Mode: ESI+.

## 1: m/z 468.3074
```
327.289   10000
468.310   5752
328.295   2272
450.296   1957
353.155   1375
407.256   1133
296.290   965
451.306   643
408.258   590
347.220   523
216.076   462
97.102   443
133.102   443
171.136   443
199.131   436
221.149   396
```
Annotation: Lipid: LPE 17:0 (C22H46NO7P, [M+H]+). Observed at 6.0 min.
Peak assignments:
- 468.310: precursor
- 450.296: C22H45NO6P+ (H2O lost)
- 407.256: C20H40O6P+ (C2H7NO lost)
- 327.289: C20H39O3+
- 199.131: C11H19O3+
- 97.102: C7H13+

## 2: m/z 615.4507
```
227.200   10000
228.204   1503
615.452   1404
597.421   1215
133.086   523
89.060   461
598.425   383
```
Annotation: Unknown. Observed at 6.3 min.

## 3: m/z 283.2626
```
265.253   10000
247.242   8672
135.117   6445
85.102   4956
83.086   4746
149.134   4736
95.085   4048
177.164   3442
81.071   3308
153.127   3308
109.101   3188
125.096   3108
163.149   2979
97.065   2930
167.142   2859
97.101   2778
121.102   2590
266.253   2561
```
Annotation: Composition C18H35O2+; not identified further. (p = 1.00). Observed at 6.4 min.
Peak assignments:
- 265.253: C18H33O+ (H2O lost)
- 247.242: C18H31+ (2 H2O lost)
- 153.127: C10H17O+
- 135.117: C10H15+
- 125.096: C8H13O+
- 121.102: C9H13+
- 109.101: C8H13+
- 97.101: C7H13+
- 97.065: C6H9O+
- 95.085: C7H11+
- 85.102: C6H13+
- 83.086: C6H11+

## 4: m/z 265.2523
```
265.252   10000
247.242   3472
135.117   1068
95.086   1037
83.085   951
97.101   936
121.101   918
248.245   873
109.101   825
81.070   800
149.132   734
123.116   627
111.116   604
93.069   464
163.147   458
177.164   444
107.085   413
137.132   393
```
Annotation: Composition C18H33O+; not identified further. (p = 1.00). Observed at 6.4 min.
Peak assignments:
- 265.252: precursor
- 247.242: C18H31+ (H2O lost)
- 177.164: C13H21+ (C5H12O lost)
- 163.147: C12H19+
- 149.132: C11H17+
- 137.132: C10H17+
- 135.117: C10H15+
- 123.116: C9H15+
- 121.101: C9H13+
- 111.116: C8H15+
- 109.101: C8H13+
- 107.085: C8H11+
- 97.101: C7H13+
- 95.086: C7H11+
- 93.069: C7H9+
- 83.085: C6H11+
- 81.070: C6H9+

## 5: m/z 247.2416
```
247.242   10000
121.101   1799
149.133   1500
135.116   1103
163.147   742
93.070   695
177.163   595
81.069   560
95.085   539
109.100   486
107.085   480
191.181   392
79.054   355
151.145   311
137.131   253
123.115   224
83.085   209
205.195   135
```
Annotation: Composition C18H31+; not identified further. (p = 1.00). Observed at 6.5 min.
Peak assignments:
- 247.242: precursor
- 205.195: C15H25+ (C3H6 lost)
- 177.163: C13H21+ (C5H10 lost)
- 149.133: C11H17+ (C7H14 lost)
- 135.116: C10H15+
- 121.101: C9H13+
- 107.085: C8H11+
- 95.085: C7H11+
- 93.070: C7H9+
- 83.085: C6H11+
- 81.069: C6H9+
- 79.054: C6H7+

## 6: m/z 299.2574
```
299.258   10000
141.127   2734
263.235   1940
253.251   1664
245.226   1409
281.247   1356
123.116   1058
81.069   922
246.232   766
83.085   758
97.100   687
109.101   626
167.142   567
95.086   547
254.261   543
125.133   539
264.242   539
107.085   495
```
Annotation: Composition C18H35O3+; not identified further. (p = 1.00). Observed at 6.6 min.
Peak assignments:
- 299.258: precursor
- 281.247: C18H33O2+ (H2O lost)
- 263.235: C18H31O+ (2 H2O lost)
- 253.251: C17H33O+ (CH2O2 lost)
- 245.226: C18H29+ (3 H2O lost)
- 141.127: C9H17O+
- 123.116: C9H15+
- 109.101: C8H13+
- 107.085: C8H11+
- 97.100: C7H13+
- 95.086: C7H11+
- 83.085: C6H11+
- 81.069: C6H9+

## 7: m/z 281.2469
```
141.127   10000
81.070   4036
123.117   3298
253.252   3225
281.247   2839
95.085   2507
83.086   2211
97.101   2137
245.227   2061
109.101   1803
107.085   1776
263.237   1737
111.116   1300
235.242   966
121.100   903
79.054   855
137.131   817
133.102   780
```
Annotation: Composition C18H33O2+; not identified further. (p = 1.00). Observed at 6.6 min.
Peak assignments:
- 281.247: precursor
- 263.237: C18H31O+ (H2O lost)
- 253.252: C17H33O+ (CO lost)
- 245.227: C18H29+ (2 H2O lost)
- 235.242: C17H31+ (CH2O2 lost)
- 141.127: C9H17O+
- 123.117: C9H15+
- 111.116: C8H15+
- 109.101: C8H13+
- 107.085: C8H11+
- 97.101: C7H13+
- 95.085: C7H11+
- 83.086: C6H11+
- 81.070: C6H9+
- 79.054: C6H7+

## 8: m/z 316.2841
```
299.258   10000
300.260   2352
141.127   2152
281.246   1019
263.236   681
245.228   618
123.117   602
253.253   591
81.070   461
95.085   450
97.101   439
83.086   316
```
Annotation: Composition C18H38NO3+; not identified further. (p = 1.00). Observed at 6.6 min.
Peak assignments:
- 299.258: C18H35O3+ (NH3 lost)
- 281.246: C18H33O2+ (H2O + NH3 lost)
- 263.236: C18H31O+ (2 H2O + NH3 lost)
- 253.253: C17H33O+ (CH5NO2 lost)
- 141.127: C9H17O+
- 123.117: C9H15+
- 97.101: C7H13+
- 95.085: C7H11+
- 81.070: C6H9+

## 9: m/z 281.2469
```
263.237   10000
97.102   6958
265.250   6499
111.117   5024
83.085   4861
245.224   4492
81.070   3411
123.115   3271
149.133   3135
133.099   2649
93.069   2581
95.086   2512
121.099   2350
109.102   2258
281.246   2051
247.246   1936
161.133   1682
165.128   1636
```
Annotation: Composition C18H33O2+; not identified further. (p = 1.00). Observed at 7.2 min.
Peak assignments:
- 281.246: precursor
- 263.237: C18H31O+ (H2O lost)
- 165.128: C11H17O+
- 149.133: C11H17+
- 111.117: C8H15+
- 109.102: C8H13+
- 97.102: C7H13+
- 95.086: C7H11+
- 93.069: C7H9+
- 83.085: C6H11+
- 81.070: C6H9+

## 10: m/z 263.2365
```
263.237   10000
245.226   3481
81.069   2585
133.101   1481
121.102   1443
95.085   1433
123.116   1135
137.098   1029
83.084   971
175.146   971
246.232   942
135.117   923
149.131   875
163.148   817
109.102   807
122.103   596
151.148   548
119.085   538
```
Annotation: Composition C18H31O+; not identified further. (p = 1.00) Possibly an in-source product of scan 9. Observed at 7.3 min.
Peak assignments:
- 263.237: precursor
- 245.226: C18H29+ (H2O lost)
- 163.148: C12H19+
- 151.148: C11H19+
- 149.131: C11H17+
- 135.117: C10H15+
- 123.116: C9H15+
- 121.102: C9H13+
- 119.085: C9H11+
- 95.085: C7H11+
- 81.069: C6H9+

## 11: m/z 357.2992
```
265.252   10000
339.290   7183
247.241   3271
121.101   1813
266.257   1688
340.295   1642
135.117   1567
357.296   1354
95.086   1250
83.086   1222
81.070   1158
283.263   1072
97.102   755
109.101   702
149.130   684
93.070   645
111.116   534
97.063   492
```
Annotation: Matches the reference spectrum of MG 18:1: C21H40O4, ion [M+H]+. Observed at 7.3 min.
Peak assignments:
- 357.296: precursor
- 339.290: C21H39O3+ (H2O lost)
- 283.263: C18H35O2+ (C3H6O2 lost)
- 265.252: C18H33O+ (C3H8O3 lost)
- 247.241: C18H31+
- 135.117: C10H15+
- 121.101: C9H13+
- 111.116: C8H15+
- 109.101: C8H13+
- 97.102: C7H13+
- 95.086: C7H11+
- 93.070: C7H9+
- 83.086: C6H11+
- 81.070: C6H9+

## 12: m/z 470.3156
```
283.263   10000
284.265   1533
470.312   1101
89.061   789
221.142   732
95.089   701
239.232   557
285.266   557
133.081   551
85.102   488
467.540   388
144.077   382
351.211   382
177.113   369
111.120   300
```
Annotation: Unassigned. Observed at 7.4 min.

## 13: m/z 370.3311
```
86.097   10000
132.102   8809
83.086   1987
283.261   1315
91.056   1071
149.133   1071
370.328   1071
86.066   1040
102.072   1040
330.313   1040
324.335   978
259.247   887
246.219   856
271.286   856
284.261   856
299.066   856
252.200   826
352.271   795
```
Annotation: Composition C22H44NO3+; not identified further. (p = 1.00). Observed at 7.5 min.
Peak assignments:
- 370.328: precursor
- 283.261: C18H35O2+ (C4H9NO lost)
- 132.102: C6H14NO2+
- 86.097: C5H12N+
- 83.086: C6H11+

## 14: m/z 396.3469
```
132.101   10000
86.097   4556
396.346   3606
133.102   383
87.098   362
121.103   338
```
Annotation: C24H45NO3, seen as [M+H]+: FA 18:1 amide of leucine. Observed at 7.6 min.
Peak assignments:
- 396.346: precursor
- 132.101: C6H14NO2+
- 86.097: C5H12N+

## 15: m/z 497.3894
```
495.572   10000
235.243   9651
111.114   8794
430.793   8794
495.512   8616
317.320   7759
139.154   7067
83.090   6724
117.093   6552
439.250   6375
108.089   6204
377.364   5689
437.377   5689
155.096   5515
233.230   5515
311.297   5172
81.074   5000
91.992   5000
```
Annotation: Not annotated. Observed at 8.1 min.

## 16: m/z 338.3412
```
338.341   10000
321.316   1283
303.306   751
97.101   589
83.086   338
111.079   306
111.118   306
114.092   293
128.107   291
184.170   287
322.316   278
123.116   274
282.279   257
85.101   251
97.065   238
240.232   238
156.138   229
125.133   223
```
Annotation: Ion C22H44NO+, likely [M+H]+ of C22H43NO; structure open. (p = 0.96). Observed at 8.3 min.
Peak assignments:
- 338.341: precursor
- 321.316: C22H41O+ (NH3 lost)
- 282.279: C18H36NO+ (C4H8 lost)
- 240.232: C15H30NO+ (C7H14 lost)
- 184.170: C11H22NO+
- 156.138: C9H18NO+
- 128.107: C7H14NO+
- 125.133: C9H17+
- 123.116: C9H15+
- 114.092: C6H12NO+
- 111.079: C7H11O+
- 97.101: C7H13+
- 97.065: C6H9O+
- 85.101: C6H13+
- 83.086: C6H11+

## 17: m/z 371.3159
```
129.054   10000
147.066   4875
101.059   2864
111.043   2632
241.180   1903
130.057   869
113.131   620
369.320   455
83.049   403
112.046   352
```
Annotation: Tentative: Di(2-ethylhexyl) adipate (C22H42O4, [M+H]+), CCCCC(CC)COC(=O)CCCCC(=O)OCC(CC)CCCC, or a close isomer. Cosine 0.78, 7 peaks. Observed at 8.4 min.
Peak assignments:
- 241.180: C14H25O3+
- 147.066: C6H11O4+
- 129.054: C6H9O3+
- 111.043: C6H7O2+
- 101.059: C5H9O2+
- 83.049: C5H7O+

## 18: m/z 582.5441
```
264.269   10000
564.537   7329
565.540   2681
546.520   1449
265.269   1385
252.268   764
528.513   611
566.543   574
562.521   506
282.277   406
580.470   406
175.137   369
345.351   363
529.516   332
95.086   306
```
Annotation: Ion C36H72NO4+, likely [M+H]+ of C36H71NO4; structure open. Class: Sphingolipids. (p = 0.97). Observed at 8.8 min.
Peak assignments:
- 564.537: C36H70NO3+ (H2O lost)
- 546.520: C36H68NO2+ (2 H2O lost)
- 528.513: C36H66NO+ (3 H2O lost)
- 282.277: C18H36NO+
- 264.269: C18H34N+
- 252.268: C17H34N+

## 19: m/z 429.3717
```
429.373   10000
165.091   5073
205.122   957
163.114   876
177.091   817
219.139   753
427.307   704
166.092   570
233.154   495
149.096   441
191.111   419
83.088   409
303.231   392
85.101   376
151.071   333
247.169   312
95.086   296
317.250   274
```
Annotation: Composition C29H49O2+; not identified further. (p = 0.98). Observed at 9.1 min.
Peak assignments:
- 429.373: precursor
- 303.231: C20H31O2+
- 247.169: C16H23O2+
- 233.154: C15H21O2+
- 205.122: C13H17O2+
- 177.091: C11H13O2+
- 165.091: C10H13O2+
- 149.096: C10H13O+
- 85.101: C6H13+
Ranked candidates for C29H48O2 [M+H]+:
- Cc1c(C)c2c(c(C)c1O)CCC(C)(C=CCC(C)CCCC(C)CCCC(C)C)O2, p=26%
- something else, p=74%

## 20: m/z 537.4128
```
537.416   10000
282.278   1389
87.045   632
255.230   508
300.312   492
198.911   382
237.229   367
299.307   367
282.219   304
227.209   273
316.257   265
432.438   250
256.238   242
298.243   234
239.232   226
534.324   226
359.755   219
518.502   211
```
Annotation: Not annotated. Observed at 9.3 min.

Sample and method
Organism: Homo sapiens
Acquired on: maXis impact HD
Study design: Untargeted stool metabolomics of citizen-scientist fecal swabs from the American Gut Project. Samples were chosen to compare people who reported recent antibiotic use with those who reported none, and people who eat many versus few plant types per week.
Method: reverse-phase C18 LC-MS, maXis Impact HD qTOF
Extract: 90% ethanol-water
Material: stool (fecal swab)
Data set: American Gut Phase 1 - Metabolomics
Repository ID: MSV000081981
